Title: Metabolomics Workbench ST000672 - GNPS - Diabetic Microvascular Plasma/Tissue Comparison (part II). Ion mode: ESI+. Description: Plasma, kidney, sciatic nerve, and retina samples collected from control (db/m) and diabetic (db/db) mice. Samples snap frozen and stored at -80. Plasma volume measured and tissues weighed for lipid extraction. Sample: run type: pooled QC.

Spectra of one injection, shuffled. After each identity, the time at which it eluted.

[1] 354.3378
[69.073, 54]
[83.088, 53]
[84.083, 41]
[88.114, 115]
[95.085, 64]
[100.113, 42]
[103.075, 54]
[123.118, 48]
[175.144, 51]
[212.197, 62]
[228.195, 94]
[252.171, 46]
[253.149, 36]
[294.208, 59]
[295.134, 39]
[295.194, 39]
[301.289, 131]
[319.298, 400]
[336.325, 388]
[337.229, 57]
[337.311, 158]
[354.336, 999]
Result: Composition C22H44NO2+; not identified further. tR 2.6 min.

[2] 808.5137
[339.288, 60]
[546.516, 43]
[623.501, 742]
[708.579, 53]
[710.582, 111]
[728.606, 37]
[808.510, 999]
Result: Lipid: PS 38:6 (C44H74NO10P, [M+H]+). Only the total of carbons and double bonds is known. tR 4.9 min.

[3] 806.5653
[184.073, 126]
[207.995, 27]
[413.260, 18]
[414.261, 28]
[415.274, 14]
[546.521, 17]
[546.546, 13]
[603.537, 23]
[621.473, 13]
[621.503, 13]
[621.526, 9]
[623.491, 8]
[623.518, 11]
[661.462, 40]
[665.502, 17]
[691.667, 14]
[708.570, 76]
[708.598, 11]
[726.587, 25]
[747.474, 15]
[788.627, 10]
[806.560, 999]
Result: [M+H]+ of PC 38:6, C46H80NO8P (rule-based lipid annotation). Sum composition; the individual chains are not resolved. tR 5.2 min.

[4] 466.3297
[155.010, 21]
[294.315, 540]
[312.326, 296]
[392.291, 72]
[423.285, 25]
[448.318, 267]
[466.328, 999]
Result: Fragment formulas: 448.318 C23H47NO5P+, 423.285 C21H44O6P+, 392.291 C20H43NO4P+, 312.326 C20H42NO+, 294.315 C20H40N+. Composition C23H49NO6P+; not identified further. Class: Glycerophospholipids. tR 2.8 min.

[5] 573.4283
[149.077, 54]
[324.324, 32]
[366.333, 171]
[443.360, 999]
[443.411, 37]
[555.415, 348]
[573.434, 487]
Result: Likely formula C31H60N2O5S ([M+H]+, ion C31H61N2O5S+). Class: Fatty Acyls. tR 5.0 min.
Possible structures for C31H60N2O5S [M+H]+ (probability): CCCCCCCCCCCCCCCCCCCC(=O)SCCNC(=O)CCNC(=O)C(O)C(C)(C)CO (in silico): 0.21; none of these: 0.79

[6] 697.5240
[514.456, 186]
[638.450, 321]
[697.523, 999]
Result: [M+Na]+ of SM 32:1;O2, C37H75N2O6P. tR 5.2 min.

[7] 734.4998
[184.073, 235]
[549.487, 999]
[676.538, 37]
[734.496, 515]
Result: Fragments are those of a phosphatidylserine. Mass fits PS 32:1, C38H72NO10P, as [M+H]+. Sum composition; the individual chains are not resolved. tR 5.1 min.

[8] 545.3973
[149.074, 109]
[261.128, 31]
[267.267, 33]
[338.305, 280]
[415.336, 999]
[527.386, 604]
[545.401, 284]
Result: Assigned ions: 527.386 C29H55N2O4S+, 415.336 C23H47N2O2S+. Likely formula C29H56N2O5S ([M+H]+, ion C29H57N2O5S+). Class: Fatty Acyls. tR 4.0 min.
Possible structures for C29H56N2O5S [M+H]+ (probability): CCCCCCCCCCCCCCCCCC(=O)SCCNC(=O)CCNC(=O)C(O)C(C)(C)CO (in silico): 0.17; none of these: 0.83

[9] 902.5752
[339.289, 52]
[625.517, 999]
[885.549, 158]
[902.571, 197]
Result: Fragments: 885.549 C47H82O13P+, 339.289 C21H39O3+. Likely formula C47H81O13P ([M+NH4]+, ion C47H85NO13P+). Class: Glycerophospholipids. tR 5.2 min.

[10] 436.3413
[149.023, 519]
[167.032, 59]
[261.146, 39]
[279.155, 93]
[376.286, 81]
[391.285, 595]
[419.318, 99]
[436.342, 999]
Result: Peaks explained: 419.318 C26H43O4+, 391.285 C24H39O4+, 149.023 C8H5O3+. Likely formula C26H42O4 ([M+NH4]+, ion C26H46NO4+). Class: Benzene and substituted derivatives. tR 4.5 min.

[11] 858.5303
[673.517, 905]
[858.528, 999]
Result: Lipid: PS 42:9 (C48H76NO10P, [M+H]+). tR 4.9 min.

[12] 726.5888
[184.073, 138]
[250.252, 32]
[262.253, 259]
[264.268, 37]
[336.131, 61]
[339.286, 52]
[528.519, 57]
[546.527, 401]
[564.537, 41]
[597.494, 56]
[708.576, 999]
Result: Fragments: 708.576 C42H78NO7+, 546.527 C36H68NO2+, 262.253 C18H32N+. Likely formula C42H79NO8 ([M+H]+, ion C42H80NO8+). Class: Sphingolipids. tR 5.0 min.

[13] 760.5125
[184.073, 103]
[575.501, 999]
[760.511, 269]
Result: [M+H]+ of PS 34:2, C40H74NO10P. tR 5.2 min.

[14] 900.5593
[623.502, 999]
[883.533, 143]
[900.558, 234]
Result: phosphatidylinositol; PI 38:6; C47H79O13P; [M+NH4]+. tR 4.8 min.

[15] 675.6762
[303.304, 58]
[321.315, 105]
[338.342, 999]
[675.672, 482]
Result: Composition C44H87N2O2+; not identified further. Class: Fatty Acyls. tR 4.5 min.

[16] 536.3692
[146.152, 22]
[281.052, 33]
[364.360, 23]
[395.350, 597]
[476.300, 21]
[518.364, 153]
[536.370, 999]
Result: [M+H]+ of LPE 22:1, C27H54NO7P (rule-based lipid annotation). tR 3.4 min.

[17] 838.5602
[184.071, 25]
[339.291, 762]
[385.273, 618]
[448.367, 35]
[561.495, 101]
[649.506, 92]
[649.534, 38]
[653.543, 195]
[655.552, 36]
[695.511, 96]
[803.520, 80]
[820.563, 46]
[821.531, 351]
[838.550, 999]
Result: Tentative composition C46H81NO10P+. tR 5.0 min.

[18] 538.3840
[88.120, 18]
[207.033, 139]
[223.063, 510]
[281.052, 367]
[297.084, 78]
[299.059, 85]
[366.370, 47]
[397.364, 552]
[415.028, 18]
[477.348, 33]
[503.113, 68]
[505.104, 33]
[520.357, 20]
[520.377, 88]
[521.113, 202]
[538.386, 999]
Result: Lipid: LPE 22:0 (C27H56NO7P, [M+H]+). The spectrum gives chain length, not branching or attachment site. tR 4.4 min.

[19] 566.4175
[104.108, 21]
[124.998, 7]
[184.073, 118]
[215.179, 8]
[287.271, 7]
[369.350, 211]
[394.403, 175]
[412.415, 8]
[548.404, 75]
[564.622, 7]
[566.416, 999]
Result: Fragment formulas: 548.404 C29H59NO6P+, 394.403 C26H52NO+, 369.350 C27H45+, 184.073 C5H15NO4P+, 104.108 C5H14NO+. [M+H]+ of LPC 21:0, C29H60NO7P (rule-based lipid annotation). tR 3.9 min.

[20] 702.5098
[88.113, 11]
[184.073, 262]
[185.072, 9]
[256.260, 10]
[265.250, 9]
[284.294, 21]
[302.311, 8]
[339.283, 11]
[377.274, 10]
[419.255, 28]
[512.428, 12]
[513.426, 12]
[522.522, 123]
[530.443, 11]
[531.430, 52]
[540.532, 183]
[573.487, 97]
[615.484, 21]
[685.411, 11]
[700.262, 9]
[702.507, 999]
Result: Fragments: 573.487 C37H65O4+, 540.532 C34H70NO3+, 522.522 C34H68NO2+, 419.255 C21H40O6P+, 284.294 C18H38NO+, 184.073 C5H15NO4P+. PC 30:2, C38H72NO8P, [M+H]+; phosphatidylcholine by its class-specific fragments. Sum composition; the individual chains are not resolved. tR 5.1 min.

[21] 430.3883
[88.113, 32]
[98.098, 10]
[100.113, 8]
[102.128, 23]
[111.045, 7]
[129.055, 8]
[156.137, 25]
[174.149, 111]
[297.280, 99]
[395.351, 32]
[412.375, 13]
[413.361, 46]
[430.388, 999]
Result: Assigned ions: 413.361 C25H49O4+, 297.280 C19H37O2+, 174.149 C9H20NO2+, 88.113 C5H14N+. Composition C25H52NO4+; not identified further. Class: Fatty Acyls. tR 4.3 min.

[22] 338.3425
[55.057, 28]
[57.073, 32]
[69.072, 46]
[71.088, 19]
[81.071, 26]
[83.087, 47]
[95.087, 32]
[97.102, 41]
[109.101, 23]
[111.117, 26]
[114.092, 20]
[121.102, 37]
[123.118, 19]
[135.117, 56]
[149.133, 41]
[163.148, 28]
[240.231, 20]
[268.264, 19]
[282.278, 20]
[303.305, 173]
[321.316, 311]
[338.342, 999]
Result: Fragments: 321.316 C22H41O+, 303.305 C22H39+, 135.117 C10H15+. Composition C22H44NO+; not identified further. Class: Fatty Acyls. tR 4.5 min.
